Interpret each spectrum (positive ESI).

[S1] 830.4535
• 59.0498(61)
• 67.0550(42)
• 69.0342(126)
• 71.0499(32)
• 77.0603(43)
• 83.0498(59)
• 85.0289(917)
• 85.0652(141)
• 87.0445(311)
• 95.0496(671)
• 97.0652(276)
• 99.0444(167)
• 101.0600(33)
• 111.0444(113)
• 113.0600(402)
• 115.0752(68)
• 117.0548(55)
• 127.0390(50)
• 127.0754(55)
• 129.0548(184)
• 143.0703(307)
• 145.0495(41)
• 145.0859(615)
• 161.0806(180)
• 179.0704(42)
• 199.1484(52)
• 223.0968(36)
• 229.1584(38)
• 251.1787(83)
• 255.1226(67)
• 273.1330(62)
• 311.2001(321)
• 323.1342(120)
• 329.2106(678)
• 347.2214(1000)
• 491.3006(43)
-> Peaks explained: 347.2214 C21H31O4+, 329.2106 C21H29O3+, 85.0289 C4H5O2+. Ion C41H68NO16+, likely [M+NH4]+ of C41H64O16; structure open. Elutes at 347 s.

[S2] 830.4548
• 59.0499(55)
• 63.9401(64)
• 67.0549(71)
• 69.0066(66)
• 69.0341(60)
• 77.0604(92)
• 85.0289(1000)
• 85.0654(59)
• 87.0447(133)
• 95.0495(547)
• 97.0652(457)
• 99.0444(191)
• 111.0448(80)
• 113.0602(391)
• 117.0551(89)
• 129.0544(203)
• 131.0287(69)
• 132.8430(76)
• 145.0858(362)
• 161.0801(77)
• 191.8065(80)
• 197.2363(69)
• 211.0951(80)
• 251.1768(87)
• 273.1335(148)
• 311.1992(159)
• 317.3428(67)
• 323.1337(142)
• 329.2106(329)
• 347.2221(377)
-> Main product ions: 113.0602 C6H9O2+, 97.0652 C6H9O+, 95.0495 C6H7O+, 85.0289 C4H5O2+. Ion C41H68NO16+, likely [M+NH4]+ of C41H64O16; structure open. Elutes at 337 s.

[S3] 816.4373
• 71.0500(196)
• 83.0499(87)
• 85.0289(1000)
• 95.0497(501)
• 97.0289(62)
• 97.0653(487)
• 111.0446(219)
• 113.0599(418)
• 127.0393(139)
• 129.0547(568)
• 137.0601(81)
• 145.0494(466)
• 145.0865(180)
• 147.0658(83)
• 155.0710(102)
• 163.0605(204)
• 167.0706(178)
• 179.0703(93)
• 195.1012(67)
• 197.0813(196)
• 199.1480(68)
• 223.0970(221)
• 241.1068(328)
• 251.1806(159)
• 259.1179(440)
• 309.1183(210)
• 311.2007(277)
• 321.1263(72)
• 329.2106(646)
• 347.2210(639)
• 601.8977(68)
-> Peaks explained: 347.2210 C21H31O4+, 329.2106 C21H29O3+, 129.0547 C6H9O3+, 97.0653 C6H9O+, 95.0497 C6H7O+, 85.0289 C4H5O2+. Ion C40H66NO16+, likely [M+NH4]+ of C40H62O16; structure open. Elutes at 346 s.

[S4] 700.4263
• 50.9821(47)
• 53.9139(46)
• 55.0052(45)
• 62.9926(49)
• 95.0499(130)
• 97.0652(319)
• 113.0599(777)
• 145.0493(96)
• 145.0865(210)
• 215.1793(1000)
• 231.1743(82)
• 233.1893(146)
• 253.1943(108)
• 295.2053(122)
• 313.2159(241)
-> Assigned ions: 313.2159 C21H29O2+, 215.1793 C16H23+, 113.0599 C6H9O2+, 97.0652 C6H9O+. Ion C36H62NO12+, likely [M+NH4]+ of C36H58O12; structure open. Class: Steroids and steroid derivatives. Elutes at 341 s.

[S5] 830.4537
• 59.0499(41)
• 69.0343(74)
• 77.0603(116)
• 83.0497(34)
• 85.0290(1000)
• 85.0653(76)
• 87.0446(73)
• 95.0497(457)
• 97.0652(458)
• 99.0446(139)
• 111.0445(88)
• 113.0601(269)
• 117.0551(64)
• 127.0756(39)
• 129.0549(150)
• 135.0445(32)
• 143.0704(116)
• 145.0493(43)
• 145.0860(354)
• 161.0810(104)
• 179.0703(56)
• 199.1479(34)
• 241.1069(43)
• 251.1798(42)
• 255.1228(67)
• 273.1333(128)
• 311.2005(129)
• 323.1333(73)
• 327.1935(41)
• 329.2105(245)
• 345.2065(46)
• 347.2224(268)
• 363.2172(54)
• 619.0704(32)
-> Fragments: 347.2224 C21H31O4+, 145.0860 C7H13O3+, 113.0601 C6H9O2+, 97.0652 C6H9O+, 95.0497 C6H7O+, 85.0290 C4H5O2+. Ion C41H68NO16+, likely [M+NH4]+ of C41H64O16; structure open. Elutes at 339 s.

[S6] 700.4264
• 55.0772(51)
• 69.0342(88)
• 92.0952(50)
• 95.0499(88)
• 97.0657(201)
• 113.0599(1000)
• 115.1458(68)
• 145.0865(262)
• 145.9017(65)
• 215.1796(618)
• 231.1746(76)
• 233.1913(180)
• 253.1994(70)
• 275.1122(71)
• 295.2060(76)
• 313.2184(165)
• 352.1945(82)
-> Fragment formulas: 215.1796 C16H23+, 113.0599 C6H9O2+. Ion C36H62NO12+, likely [M+NH4]+ of C36H58O12; structure open. Class: Steroids and steroid derivatives. Elutes at 344 s.

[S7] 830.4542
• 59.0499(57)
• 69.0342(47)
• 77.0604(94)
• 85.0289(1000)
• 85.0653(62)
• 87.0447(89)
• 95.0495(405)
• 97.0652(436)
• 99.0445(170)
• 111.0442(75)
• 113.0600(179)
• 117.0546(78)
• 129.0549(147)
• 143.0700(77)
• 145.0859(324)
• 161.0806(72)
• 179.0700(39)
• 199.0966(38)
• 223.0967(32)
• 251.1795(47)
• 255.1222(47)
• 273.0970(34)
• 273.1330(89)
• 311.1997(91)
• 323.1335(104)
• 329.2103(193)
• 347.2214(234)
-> Main product ions: 97.0652 C6H9O+, 85.0289 C4H5O2+. Ion C41H68NO16+, likely [M+NH4]+ of C41H64O16; structure open. Elutes at 338 s.

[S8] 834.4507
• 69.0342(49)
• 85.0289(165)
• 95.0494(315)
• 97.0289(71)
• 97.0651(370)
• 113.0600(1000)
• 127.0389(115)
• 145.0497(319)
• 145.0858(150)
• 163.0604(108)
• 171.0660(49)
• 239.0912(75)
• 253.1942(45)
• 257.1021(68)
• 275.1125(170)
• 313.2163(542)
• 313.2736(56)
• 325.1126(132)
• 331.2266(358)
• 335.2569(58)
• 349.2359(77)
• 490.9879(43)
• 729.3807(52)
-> Fragment formulas: 331.2266 C21H31O3+, 313.2163 C21H29O2+, 113.0600 C6H9O2+, 97.0651 C6H9O+. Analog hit: Echujin | COC1CC(OC2CCC3(C)C(CCC4C3CCC3(C)C(C5=CC(=O)OC5)CCC43O)C2)OC(C)C1OC1OC(COC2OC(CO)C(O)C(O)C2O)C(O)C(O)C1O | [M+NH4]+ | delta -26.0157 | -C2H2. That gives C40H64O17 ([M+NH4]+). The formula is firmer than the structure. Elutes at 337 s.

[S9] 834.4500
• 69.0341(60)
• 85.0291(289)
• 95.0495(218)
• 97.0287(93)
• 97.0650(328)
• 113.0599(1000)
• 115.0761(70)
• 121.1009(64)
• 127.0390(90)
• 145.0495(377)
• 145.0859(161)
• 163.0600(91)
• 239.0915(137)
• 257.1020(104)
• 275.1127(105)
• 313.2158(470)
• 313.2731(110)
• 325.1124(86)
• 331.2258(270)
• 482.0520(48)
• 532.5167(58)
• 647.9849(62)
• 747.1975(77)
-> Main product ions: 331.2258 C21H31O3+, 313.2158 C21H29O2+, 145.0495 C6H9O4+, 113.0599 C6H9O2+, 97.0650 C6H9O+, 85.0291 C4H5O2+. Ion C40H68NO17+, likely [M+NH4]+ of C40H64O17; structure open. Class: Steroids and steroid derivatives. Elutes at 337 s.
Ranked candidates for C40H64O17 [M+NH4]+: COC1CC(OC2CCC3(C)C(=CCC4C3CCC3(C)C(C(=O)CO)CCC43O)C2)OC(C)C1OC1OC(COC2OC(CO)C(O)C(O)C2O)C(O)C(O)C1O (in silico) (0.09) | COC1CC(OC2CCC3(C)C(=CCC4C3CCC3(C)C(O)(C(C)=O)CCC43O)C2)OC(C)C1OC1OC(COC2OC(CO)C(O)C(O)C2O)C(O)C(O)C1O (in silico) (0.03) | not listed (0.88)

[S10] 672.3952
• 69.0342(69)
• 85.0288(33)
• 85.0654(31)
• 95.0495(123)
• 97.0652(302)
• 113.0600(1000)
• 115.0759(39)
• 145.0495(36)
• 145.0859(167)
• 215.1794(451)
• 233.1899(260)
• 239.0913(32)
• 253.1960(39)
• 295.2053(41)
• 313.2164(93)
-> Peaks explained: 215.1794 C16H23+, 113.0600 C6H9O2+, 97.0652 C6H9O+. Ion C34H58NO12+, likely [M+NH4]+ of C34H54O12; structure open. Class: Steroids and steroid derivatives. Elutes at 344 s.

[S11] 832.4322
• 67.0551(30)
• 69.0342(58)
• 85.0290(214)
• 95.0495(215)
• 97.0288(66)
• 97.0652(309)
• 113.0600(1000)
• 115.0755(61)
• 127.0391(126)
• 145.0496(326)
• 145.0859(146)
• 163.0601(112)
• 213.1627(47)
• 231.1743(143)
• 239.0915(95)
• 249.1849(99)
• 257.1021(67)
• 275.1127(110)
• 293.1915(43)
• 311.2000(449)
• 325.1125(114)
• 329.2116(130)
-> Fragments: 311.2000 C21H27O2+, 145.0496 C6H9O4+, 113.0600 C6H9O2+. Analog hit: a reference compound | COC1CC(OC2CCC3(C)C(=CCC4C3CCC3(C)C(C5=CC(=O)OC5)CCC43O)C2)OC(C)C1OC1OC(COC2OC(CO)C(O)C(O)C2O)C(O)C(O)C1O | [M+NH4]+ | delta -26.0157 | -C2H2. That gives C40H62O17 ([M+NH4]+). The scaffold is a hypothesis. Elutes at 344 s.

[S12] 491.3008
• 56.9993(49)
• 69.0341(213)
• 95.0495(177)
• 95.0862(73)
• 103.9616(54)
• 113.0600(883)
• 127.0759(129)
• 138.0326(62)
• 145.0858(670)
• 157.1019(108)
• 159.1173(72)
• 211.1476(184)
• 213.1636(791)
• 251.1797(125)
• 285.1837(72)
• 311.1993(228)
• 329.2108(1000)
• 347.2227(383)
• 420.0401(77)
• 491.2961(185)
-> Composition C28H43O7+; not identified further. Elutes at 334 s.

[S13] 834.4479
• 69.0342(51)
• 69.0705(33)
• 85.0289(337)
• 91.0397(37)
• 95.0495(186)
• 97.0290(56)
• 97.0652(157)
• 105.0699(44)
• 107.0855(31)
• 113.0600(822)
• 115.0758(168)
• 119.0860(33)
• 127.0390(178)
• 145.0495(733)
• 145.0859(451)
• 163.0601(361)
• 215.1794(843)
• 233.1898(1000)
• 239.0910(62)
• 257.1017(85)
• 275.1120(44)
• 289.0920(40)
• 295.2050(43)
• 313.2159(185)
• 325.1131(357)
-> Fragments: 233.1898 C16H25O+, 215.1794 C16H23+. Ion C40H68NO17+, likely [M+NH4]+ of C40H64O17; structure open. Class: Steroids and steroid derivatives. Elutes at 341 s.
Ranked candidates for C40H64O17 [M+NH4]+: COC1CC(OC2CCC3(C)C(=CCC4C3CCC3(C)C(C(=O)CO)CCC43O)C2)OC(C)C1OC1OC(COC2OC(CO)C(O)C(O)C2O)C(O)C(O)C1O (in silico) (0.09) | COC1CC(OC2CCC3(C)C(=CCC4C3CCC3(C)C(O)(C(C)=O)CCC43O)C2)OC(C)C1OC1OC(COC2OC(CO)C(O)C(O)C2O)C(O)C(O)C1O (in silico) (0.03) | not listed (0.88)

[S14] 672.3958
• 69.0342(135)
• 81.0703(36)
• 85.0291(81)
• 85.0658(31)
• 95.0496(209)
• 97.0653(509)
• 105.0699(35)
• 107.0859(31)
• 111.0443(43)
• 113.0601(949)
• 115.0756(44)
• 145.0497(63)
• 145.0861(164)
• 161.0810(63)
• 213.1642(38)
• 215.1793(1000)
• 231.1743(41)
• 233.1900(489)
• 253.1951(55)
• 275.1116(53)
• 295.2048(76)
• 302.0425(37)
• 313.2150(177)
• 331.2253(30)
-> Main product ions: 215.1793 C16H23+, 113.0601 C6H9O2+, 97.0653 C6H9O+. Ion C34H58NO12+, likely [M+NH4]+ of C34H54O12; structure open. Class: Steroids and steroid derivatives. Elutes at 341 s.

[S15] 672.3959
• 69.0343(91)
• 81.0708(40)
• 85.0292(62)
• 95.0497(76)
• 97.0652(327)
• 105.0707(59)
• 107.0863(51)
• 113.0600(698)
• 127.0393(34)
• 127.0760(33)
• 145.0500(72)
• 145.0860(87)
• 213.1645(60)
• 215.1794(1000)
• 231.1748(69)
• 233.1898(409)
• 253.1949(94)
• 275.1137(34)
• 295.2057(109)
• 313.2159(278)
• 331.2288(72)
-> Peaks explained: 233.1898 C16H25O+, 215.1794 C16H23+, 113.0600 C6H9O2+, 97.0652 C6H9O+. Ion C34H58NO12+, likely [M+NH4]+ of C34H54O12; structure open. Class: Steroids and steroid derivatives. Elutes at 339 s.

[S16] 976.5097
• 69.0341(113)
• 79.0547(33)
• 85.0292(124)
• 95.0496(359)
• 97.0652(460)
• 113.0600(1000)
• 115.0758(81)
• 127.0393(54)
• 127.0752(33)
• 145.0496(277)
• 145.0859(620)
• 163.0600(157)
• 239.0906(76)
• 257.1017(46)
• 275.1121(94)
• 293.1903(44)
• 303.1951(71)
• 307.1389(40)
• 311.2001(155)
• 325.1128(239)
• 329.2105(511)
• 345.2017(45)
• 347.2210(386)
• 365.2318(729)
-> Fragment formulas: 365.2318 C21H33O5+, 347.2210 C21H31O4+, 329.2105 C21H29O3+, 145.0859 C7H13O3+, 113.0600 C6H9O2+, 97.0652 C6H9O+. Ion C47H78NO20+, likely [M+NH4]+ of C47H74O20; structure open. Elutes at 345 s.

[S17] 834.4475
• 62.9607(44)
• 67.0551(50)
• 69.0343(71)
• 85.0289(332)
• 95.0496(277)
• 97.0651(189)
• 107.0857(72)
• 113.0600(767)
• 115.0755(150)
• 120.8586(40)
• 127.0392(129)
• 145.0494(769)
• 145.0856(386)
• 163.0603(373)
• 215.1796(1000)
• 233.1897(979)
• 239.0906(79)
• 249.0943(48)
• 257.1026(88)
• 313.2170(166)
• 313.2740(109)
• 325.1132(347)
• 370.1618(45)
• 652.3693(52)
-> Main product ions: 233.1897 C16H25O+, 215.1796 C16H23+, 145.0494 C6H9O4+. Ion C40H68NO17+, likely [M+NH4]+ of C40H64O17; structure open. Class: Steroids and steroid derivatives. Elutes at 343 s.
Ranked candidates for C40H64O17 [M+NH4]+: COC1CC(OC2CCC3(C)C(=CCC4C3CCC3(C)C(C(=O)CO)CCC43O)C2)OC(C)C1OC1OC(COC2OC(CO)C(O)C(O)C2O)C(O)C(O)C1O (in silico) (0.09) | COC1CC(OC2CCC3(C)C(=CCC4C3CCC3(C)C(O)(C(C)=O)CCC43O)C2)OC(C)C1OC1OC(COC2OC(CO)C(O)C(O)C2O)C(O)C(O)C1O (in silico) (0.03) | not listed (0.88)

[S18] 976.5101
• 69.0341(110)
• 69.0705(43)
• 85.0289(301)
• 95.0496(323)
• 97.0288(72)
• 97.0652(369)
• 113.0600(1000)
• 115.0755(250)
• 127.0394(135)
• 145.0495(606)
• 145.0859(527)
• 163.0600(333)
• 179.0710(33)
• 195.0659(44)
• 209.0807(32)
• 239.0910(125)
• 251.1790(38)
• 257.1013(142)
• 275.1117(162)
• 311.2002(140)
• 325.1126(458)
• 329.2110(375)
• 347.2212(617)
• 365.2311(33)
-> Peaks explained: 347.2212 C21H31O4+, 113.0600 C6H9O2+. Ion C47H78NO20+, likely [M+NH4]+ of C47H74O20; structure open. Elutes at 343 s.

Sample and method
Species: Pachypodium horombense
MS platform: Orbitrap Fusion
Study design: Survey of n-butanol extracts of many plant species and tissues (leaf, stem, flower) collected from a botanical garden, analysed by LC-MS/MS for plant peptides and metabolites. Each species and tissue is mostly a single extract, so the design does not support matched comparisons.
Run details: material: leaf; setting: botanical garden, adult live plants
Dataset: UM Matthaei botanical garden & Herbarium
